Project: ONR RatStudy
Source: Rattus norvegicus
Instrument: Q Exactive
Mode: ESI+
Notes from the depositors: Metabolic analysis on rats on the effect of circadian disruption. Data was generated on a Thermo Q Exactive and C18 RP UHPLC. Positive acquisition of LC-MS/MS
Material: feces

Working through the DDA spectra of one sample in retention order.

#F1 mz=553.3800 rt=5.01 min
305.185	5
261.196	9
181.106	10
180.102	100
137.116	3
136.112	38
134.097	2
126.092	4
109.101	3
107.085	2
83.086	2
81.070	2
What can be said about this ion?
Unknown.

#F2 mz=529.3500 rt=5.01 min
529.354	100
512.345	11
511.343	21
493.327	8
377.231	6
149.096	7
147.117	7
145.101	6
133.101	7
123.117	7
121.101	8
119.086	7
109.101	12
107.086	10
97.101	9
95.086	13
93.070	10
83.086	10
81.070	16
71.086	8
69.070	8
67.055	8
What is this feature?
C30H50NaO6+; most likely C30H50O6 as [M+Na]+. No structure assigned.
Candidates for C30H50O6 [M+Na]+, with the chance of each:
CC(=CC1C(C(C)=CCC(O)CC(O)C(C)CC(C)C)C(C)=CC2(C)C(O)CC(O)C(C)C12)C(=O)O (in silico) (0.05)
Levantilide B, CCC(=O)CCCC1OC(=O)C=CC=CCC(O)CC(O)C(C)C(O)C(C)CC(C)=CC(C)CC1C (0.03)
CC(=CC1C(C(C)=CCC(O)CC(O)C(C)CC(C)C)C(C)=CC2(C)C(O)C(O)CC(C)C12)C(=O)O (in silico) (0.03)
not listed (0.89)
Peak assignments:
67.055 C5H7+
69.070 C5H9+
71.086 C5H11+
81.070 C6H9+
83.086 C6H11+
93.070 C7H9+
95.086 C7H11+
97.101 C7H13+
107.086 C8H11+
109.101 C8H13+
119.086 C9H11+
121.101 C9H13+
123.117 C9H15+
133.101 C10H13+
145.101 C11H13+
147.117 C11H15+
149.096 C10H13O+
511.343 C30H48NaO5+ (H2O lost)
512.345 C30H49NaO5+•
529.354 C30H50NaO6+ precursor

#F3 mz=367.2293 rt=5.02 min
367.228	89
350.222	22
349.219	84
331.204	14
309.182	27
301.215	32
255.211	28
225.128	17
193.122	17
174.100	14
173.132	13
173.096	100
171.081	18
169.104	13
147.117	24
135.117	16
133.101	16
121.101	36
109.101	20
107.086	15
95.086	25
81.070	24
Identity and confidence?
Ion formula C24H31O3+; adduct and structure open.
Peak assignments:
81.070 C6H9+
95.086 C7H11+
107.086 C8H11+
109.101 C8H13+
121.101 C9H13+
133.101 C10H13+
135.117 C10H15+
147.117 C11H15+
171.081 C12H11O+ (C12H20O2 lost)
173.096 C12H13O+ (C12H18O2 lost)
173.132 C13H17+ (C11H14O3 lost)
193.122 C12H17O2+ (C12H14O lost)
225.128 C16H17O+ (C8H14O2 lost)
255.211 C19H27+ (C5H4O3 lost)
301.215 C20H29O2+ (C4H2O lost)
331.204 C24H27O+ (2 H2O lost)
367.228 C24H31O3+ precursor

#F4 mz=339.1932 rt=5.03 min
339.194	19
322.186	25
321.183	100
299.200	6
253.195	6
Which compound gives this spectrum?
C20H28NaO3+; most likely C20H28O3 as [M+Na]+. No structure assigned.
Candidates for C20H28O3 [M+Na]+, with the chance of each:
CC(C)(O)c1ccc2c(c1)CCC1C(C)(C(=O)O)CCCC21C (0.47)
CC(C)c1ccc2c(c1)C(O)CC1C(C)(C(=O)O)CCCC21C (0.10)
not listed (0.43)
Peak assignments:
253.195 C19H25+ (CH3NaO3 lost)
321.183 C20H26NaO2+ (H2O lost)
339.194 C20H28NaO3+ precursor

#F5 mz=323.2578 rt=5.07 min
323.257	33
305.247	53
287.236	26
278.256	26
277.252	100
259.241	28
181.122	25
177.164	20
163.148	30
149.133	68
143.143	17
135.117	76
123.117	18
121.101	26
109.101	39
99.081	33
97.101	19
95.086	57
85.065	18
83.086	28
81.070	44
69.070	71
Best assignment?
C20H35O3+; most likely C20H34O3 as [M+H]+. No structure assigned.
Candidates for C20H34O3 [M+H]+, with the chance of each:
Imbricatolic Acid, C=C1CCC2C(C)(C(=O)O)CCCC2(C)C1CCC(C)CCO (0.13)
not listed (0.87)
Peak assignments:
69.070 C5H9+
81.070 C6H9+
83.086 C6H11+
85.065 C5H9O+
95.086 C7H11+
97.101 C7H13+
99.081 C6H11O+
109.101 C8H13+
121.101 C9H13+
123.117 C9H15+
135.117 C10H15+ (C10H20O3 lost)
143.143 C9H19O+ (C11H16O2 lost)
149.133 C11H17+ (C9H18O3 lost)
163.148 C12H19+ (C8H16O3 lost)
177.164 C13H21+ (C7H14O3 lost)
181.122 C11H17O2+ (C9H18O lost)
259.241 C19H31+ (CH2O2 + H2O lost)
277.252 C19H33O+ (CH2O2 lost)
287.236 C20H31O+ (2 H2O lost)
305.247 C20H33O2+ (H2O lost)
323.257 C20H35O3+ precursor

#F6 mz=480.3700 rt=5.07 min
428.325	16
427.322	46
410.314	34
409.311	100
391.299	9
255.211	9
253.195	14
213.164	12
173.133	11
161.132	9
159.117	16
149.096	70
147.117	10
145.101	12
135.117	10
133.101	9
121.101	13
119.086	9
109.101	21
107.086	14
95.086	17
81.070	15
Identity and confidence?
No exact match. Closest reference: trihydroxycholestanoic acid, CC(CCCC(C)C1CCC2C3C(O)CC4CC(O)CCC4(C)C3CC(O)C12C)C(=O)O ([M+NH4]+ 468.3684), shifted by +12.0000 (+C). 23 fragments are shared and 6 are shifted. Ion C28H50NO5+, neutral C28H46O5. The link is tentative.
Peak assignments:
81.070 C6H9+
95.086 C7H11+
107.086 C8H11+
109.101 C8H13+
119.086 C9H11+
121.101 C9H13+
133.101 C10H13+
135.117 C10H15+
145.101 C11H13+
147.117 C11H15+
159.117 C12H15+
161.132 C12H17+
173.133 C13H17+
213.164 C16H21+
253.195 C19H25+
255.211 C19H27+
391.299 C28H39O+ (H11NO4 lost)
409.311 C28H41O2+ (H9NO3 lost)
427.322 C28H43O3+ (2 H2O + NH3 lost)

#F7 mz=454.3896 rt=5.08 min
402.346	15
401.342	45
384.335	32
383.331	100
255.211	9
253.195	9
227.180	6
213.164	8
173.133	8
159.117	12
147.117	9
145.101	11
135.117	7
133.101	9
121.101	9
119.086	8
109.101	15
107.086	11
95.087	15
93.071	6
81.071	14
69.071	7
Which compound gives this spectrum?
[M+NH4]+ of C27H48O4: 5beta-cholestane-3alpha,7alpha,12alpha,26-tetrol, CC(CO)CCCC(C)C1CCC2C3C(O)CC4CC(O)CCC4(C)C3CC(O)C12C, or an isomer much like it.
Candidates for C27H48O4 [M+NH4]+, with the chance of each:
5beta-cholestane-3alpha,7alpha,12alpha,26-tetrol, CC(CO)CCCC(C)C1CCC2C3C(O)CC4CC(O)CCC4(C)C3CC(O)C12C (0.42)
5beta-Cholestane-3alpha,7alpha,12alpha,23-tetrol, CC(C)CC(O)CC(C)C1CCC2C3C(O)CC4CC(O)CCC4(C)C3CC(O)C12C (0.05)
Cholestane-3,7,12,25-tetrol, CC(CCCC(C)(C)O)C1CCC2C3C(O)CC4CC(O)CCC4(C)C3CC(O)C12C (0.04)
5alpha-Cholestane-3alpha,7alpha,16alpha,26-tetrol, CC(CO)CCCC(C)C1C(O)CC2C3C(O)CC4CC(O)CCC4(C)C3CCC21C (0.04)
5beta-cholestane-3alpha,7alpha,12alpha,24-tetrol, CC(C)C(O)CCC(C)C1CCC2C3C(O)CC4CC(O)CCC4(C)C3CC(O)C12C (0.03)
not listed (0.42)
Peak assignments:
95.087 C7H11+
107.086 C8H11+
109.101 C8H13+
119.086 C9H11+
121.101 C9H13+
133.101 C10H13+
135.117 C10H15+
145.101 C11H13+
147.117 C11H15+
159.117 C12H15+
173.133 C13H17+
213.164 C16H21+
227.180 C17H23+
383.331 C27H43O+ (H9NO3 lost)
401.342 C27H45O2+ (2 H2O + NH3 lost)

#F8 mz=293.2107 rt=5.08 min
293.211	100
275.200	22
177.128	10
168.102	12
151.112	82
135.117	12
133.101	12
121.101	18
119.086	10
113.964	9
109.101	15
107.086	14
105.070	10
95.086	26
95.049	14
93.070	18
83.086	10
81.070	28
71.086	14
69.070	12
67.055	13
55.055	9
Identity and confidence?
Ion formula C18H29O3+; adduct and structure open. Likely class: Fatty Acyls.
Peak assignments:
55.055 C4H7+
67.055 C5H7+
69.070 C5H9+
71.086 C5H11+
81.070 C6H9+
83.086 C6H11+
93.070 C7H9+
95.049 C6H7O+ (C12H22O2 lost)
95.086 C7H11+ (C11H18O3 lost)
105.070 C8H9+ (C10H20O3 lost)
107.086 C8H11+ (C10H18O3 lost)
109.101 C8H13+ (C10H16O3 lost)
119.086 C9H11+ (C9H18O3 lost)
121.101 C9H13+ (C9H16O3 lost)
133.101 C10H13+ (C8H16O3 lost)
135.117 C10H15+ (C8H14O3 lost)
151.112 C10H15O+ (C8H14O2 lost)
177.128 C12H17O+ (C6H12O2 lost)
275.200 C18H27O2+ (H2O lost)
293.211 C18H29O3+ precursor

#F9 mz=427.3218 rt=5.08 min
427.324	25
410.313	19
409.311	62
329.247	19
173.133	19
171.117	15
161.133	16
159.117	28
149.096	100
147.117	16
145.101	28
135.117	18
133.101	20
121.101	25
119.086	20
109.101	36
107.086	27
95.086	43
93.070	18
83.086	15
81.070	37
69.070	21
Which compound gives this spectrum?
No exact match. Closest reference: zymosterone, CC(C)=CCCC(C)C1CCC2C3=C(CCC21C)C1(C)CCC(=O)CC1CC3 ([M+H]+ 383.3308), shifted by +43.9898 (+CO2). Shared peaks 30, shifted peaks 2. Formula C28H42O3, [M+H]+. The scaffold is a hypothesis. Possibly an in-source product of F6.
Peak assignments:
69.070 C5H9+
81.070 C6H9+
93.070 C7H9+
95.086 C7H11+
107.086 C8H11+
109.101 C8H13+
119.086 C9H11+
121.101 C9H13+
133.101 C10H13+
135.117 C10H15+
145.101 C11H13+
147.117 C11H15+
159.117 C12H15+
161.133 C12H17+
171.117 C13H15+
173.133 C13H17+
409.311 C28H41O2+ (H2O lost)
427.324 C28H43O3+ precursor

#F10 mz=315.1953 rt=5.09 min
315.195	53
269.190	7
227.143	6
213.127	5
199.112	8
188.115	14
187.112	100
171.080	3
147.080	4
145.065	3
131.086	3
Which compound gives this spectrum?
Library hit: 1,4a-dimethyl-9-oxo-7-propan-2-yl-3,4,10,10a-tetrahydro-2H-phenanthrene-1-carboxylic acid; C20H26O3; [M+H]+; CC(C)c1ccc2c(c1)C(=O)CC1C(C)(C(=O)O)CCCC21C.
Peak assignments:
131.086 C10H11+ (C10H16O3 lost)
145.065 C10H9O+ (C10H18O2 lost)
147.080 C10H11O+ (C10H16O2 lost)
171.080 C12H11O+ (C8H16O2 lost)
187.112 C13H15O+ (C7H12O2 lost)
199.112 C14H15O+ (C6H12O2 lost)
213.127 C15H17O+ (C5H10O2 lost)
227.143 C16H19O+ (C4H8O2 lost)
269.190 C19H25O+ (CH2O2 lost)
315.195 C20H27O3+ precursor

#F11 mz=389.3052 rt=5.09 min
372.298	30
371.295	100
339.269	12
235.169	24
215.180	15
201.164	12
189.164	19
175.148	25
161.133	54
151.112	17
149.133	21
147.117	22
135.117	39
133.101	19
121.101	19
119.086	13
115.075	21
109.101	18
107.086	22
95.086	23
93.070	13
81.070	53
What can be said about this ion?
Ion formula C25H41O3+; adduct and structure open.
Candidates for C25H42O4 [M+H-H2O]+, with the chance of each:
Methyl Deoxycholate, COC(=O)CCC(C)C1CCC2C3CCC4CC(O)CCC4(C)C3CC(O)C12C (0.23)
COC1CCC2(C)C(CCC3C2CC(O)C2(C)C(C(C)CCC(=O)O)CCC32)C1 (0.03)
not listed (0.74)
Peak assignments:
81.070 C6H9+
93.070 C7H9+
95.086 C7H11+
107.086 C8H11+
109.101 C8H13+
115.075 C6H11O2+
119.086 C9H11+
121.101 C9H13+
133.101 C10H13+
135.117 C10H15+
147.117 C11H15+
149.133 C11H17+
151.112 C10H15O+
161.133 C12H17+
175.148 C13H19+
189.164 C14H21+
201.164 C15H21+ (C10H20O3 lost)
215.180 C16H23+ (C9H18O3 lost)
235.169 C15H23O2+ (C10H18O lost)
339.269 C24H35O+ (CH6O2 lost)
371.295 C25H39O2+ (H2O lost)

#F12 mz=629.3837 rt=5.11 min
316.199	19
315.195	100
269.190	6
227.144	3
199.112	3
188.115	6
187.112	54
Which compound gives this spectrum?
Ion formula C40H53O6+; adduct and structure open.
Peak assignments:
187.112 C13H15O+
269.190 C19H25O+
315.195 C20H27O3+

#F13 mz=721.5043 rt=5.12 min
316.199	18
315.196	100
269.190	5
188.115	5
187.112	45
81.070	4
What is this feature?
Not annotated.

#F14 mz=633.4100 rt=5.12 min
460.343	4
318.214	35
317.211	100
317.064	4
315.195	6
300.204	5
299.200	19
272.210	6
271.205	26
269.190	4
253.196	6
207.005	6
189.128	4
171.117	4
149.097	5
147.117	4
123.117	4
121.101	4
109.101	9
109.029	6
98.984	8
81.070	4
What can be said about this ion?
Ion formula C40H57O6+; adduct and structure open. Likely class: Prenol lipids.
Peak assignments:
81.070 C6H9+
109.029 C6H5O2+
109.101 C8H13+
123.117 C9H15+
149.097 C10H13O+
253.196 C19H25+
271.205 C19H27O+
299.200 C20H27O2+
315.195 C20H27O3+
317.211 C20H29O3+

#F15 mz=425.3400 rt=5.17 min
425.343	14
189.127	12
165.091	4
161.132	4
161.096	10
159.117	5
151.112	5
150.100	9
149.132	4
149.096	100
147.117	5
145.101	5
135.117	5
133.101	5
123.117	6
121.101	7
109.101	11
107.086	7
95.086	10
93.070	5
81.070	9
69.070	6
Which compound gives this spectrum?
Ion formula C29H45O2+; adduct and structure open.
Peak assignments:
69.070 C5H9+
81.070 C6H9+
93.070 C7H9+
95.086 C7H11+
107.086 C8H11+
109.101 C8H13+
121.101 C9H13+
123.117 C9H15+
133.101 C10H13+
135.117 C10H15+
145.101 C11H13+
147.117 C11H15+
149.096 C10H13O+
149.132 C11H17+
151.112 C10H15O+
159.117 C12H15+
161.096 C11H13O+
161.132 C12H17+
165.091 C10H13O2+
189.127 C13H17O+
425.343 C29H45O2+ precursor

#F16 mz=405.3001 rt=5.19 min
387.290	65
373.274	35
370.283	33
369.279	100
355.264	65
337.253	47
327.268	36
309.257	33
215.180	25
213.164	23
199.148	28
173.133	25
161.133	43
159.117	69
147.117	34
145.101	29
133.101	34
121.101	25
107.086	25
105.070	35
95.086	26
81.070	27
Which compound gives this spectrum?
Ion formula C25H41O4+; adduct and structure open.
Peak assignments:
81.070 C6H9+
95.086 C7H11+
105.070 C8H9+
107.086 C8H11+
121.101 C9H13+
133.101 C10H13+
145.101 C11H13+
147.117 C11H15+
159.117 C12H15+
161.133 C12H17+
173.133 C13H17+
199.148 C15H19+
213.164 C16H21+ (C9H20O4 lost)
215.180 C16H23+ (C9H18O4 lost)
309.257 C23H33+ (C2H8O4 lost)
327.268 C23H35O+ (C2H6O3 lost)
337.253 C24H33O+ (CH8O3 lost)
355.264 C24H35O2+ (CH6O2 lost)
369.279 C25H37O2+ (2 H2O lost)
373.274 C24H37O3+ (CH4O lost)
387.290 C25H39O3+ (H2O lost)

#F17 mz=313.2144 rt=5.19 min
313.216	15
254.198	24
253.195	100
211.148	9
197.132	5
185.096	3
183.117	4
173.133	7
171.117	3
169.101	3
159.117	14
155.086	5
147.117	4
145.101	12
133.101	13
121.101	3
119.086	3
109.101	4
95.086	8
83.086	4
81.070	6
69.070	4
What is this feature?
Ion formula C21H29O2+; adduct and structure open.
Peak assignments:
81.070 C6H9+
95.086 C7H11+
133.101 C10H13+ (C11H16O2 lost)
145.101 C11H13+ (C10H16O2 lost)
155.086 C12H11+ (C9H18O2 lost)
159.117 C12H15+ (C9H14O2 lost)
173.133 C13H17+ (C8H12O2 lost)
197.132 C15H17+ (C6H12O2 lost)
211.148 C16H19+ (C5H10O2 lost)
253.195 C19H25+ (C2H4O2 lost)
313.216 C21H29O2+ precursor

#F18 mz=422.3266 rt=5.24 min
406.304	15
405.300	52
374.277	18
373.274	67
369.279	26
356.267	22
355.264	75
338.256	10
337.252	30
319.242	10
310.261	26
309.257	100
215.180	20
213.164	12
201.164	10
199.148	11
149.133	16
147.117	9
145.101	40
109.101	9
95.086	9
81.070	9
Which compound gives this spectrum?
[M+NH4]+ of C25H40O4: methyl (3alpha)-3-hydroxy-12-oxocholan-24-oate, COC(=O)CCC(C)C1CCC2C3CCC4CC(O)CCC4(C)C3CC(=O)C12C, or an isomer much like it.
Candidates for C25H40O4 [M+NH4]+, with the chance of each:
methyl (3alpha)-3-hydroxy-12-oxocholan-24-oate, COC(=O)CCC(C)C1CCC2C3CCC4CC(O)CCC4(C)C3CC(=O)C12C (0.36)
COC1CCC2(C)C(CCC3C2CC(=O)C2(C)C(C(C)CCC(=O)O)CCC32)C1 (0.09)
COC(=O)CCC(C)C1CCC2C3CCC4CCCCC4(C)C3C(O)C(=O)C12C (0.03)
not listed (0.52)
Peak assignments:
81.070 C6H9+
95.086 C7H11+
109.101 C8H13+
145.101 C11H13+
147.117 C11H15+
149.133 C11H17+
199.148 C15H19+
201.164 C15H21+
213.164 C16H21+
215.180 C16H23+
309.257 C23H33+ (C2H11NO4 lost)
319.242 C24H31+ (CH13NO4 lost)
337.252 C24H33O+ (CH11NO3 lost)
355.264 C24H35O2+ (CH9NO2 lost)
369.279 C25H37O2+ (2 H2O + NH3 lost)
373.274 C24H37O3+ (CH7NO lost)
405.300 C25H41O4+ (NH3 lost)

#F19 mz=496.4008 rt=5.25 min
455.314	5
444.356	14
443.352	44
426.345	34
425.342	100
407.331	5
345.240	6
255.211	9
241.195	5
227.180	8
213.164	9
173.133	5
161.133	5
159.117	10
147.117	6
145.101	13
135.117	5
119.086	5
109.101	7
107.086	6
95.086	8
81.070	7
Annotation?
C29H54NO5+; most likely C29H50O5 as [M+NH4]+. No structure assigned.
Peak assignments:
81.070 C6H9+
95.086 C7H11+
107.086 C8H11+
109.101 C8H13+
119.086 C9H11+
135.117 C10H15+
145.101 C11H13+
147.117 C11H15+
159.117 C12H15+
161.133 C12H17+
173.133 C13H17+
213.164 C16H21+
227.180 C17H23+
241.195 C18H25+
255.211 C19H27+
407.331 C29H43O+ (H11NO4 lost)
425.342 C29H45O2+ (H9NO3 lost)
443.352 C29H47O3+ (2 H2O + NH3 lost)

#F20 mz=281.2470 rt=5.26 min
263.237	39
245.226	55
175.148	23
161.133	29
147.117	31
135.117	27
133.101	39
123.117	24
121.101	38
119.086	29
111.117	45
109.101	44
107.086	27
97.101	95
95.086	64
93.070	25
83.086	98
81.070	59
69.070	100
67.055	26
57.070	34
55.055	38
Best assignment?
Ion formula C18H33O2+; adduct and structure open. Likely class: Fatty Acyls.
Peak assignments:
55.055 C4H7+
57.070 C4H9+
67.055 C5H7+
69.070 C5H9+
81.070 C6H9+
83.086 C6H11+ (C12H22O2 lost)
93.070 C7H9+ (C11H24O2 lost)
95.086 C7H11+ (C11H22O2 lost)
97.101 C7H13+ (C11H20O2 lost)
107.086 C8H11+ (C10H22O2 lost)
109.101 C8H13+ (C10H20O2 lost)
111.117 C8H15+ (C10H18O2 lost)
119.086 C9H11+ (C9H22O2 lost)
121.101 C9H13+ (C9H20O2 lost)
123.117 C9H15+ (C9H18O2 lost)
133.101 C10H13+ (C8H20O2 lost)
135.117 C10H15+ (C8H18O2 lost)
147.117 C11H15+ (C7H18O2 lost)
245.226 C18H29+ (2 H2O lost)
263.237 C18H31O+ (H2O lost)
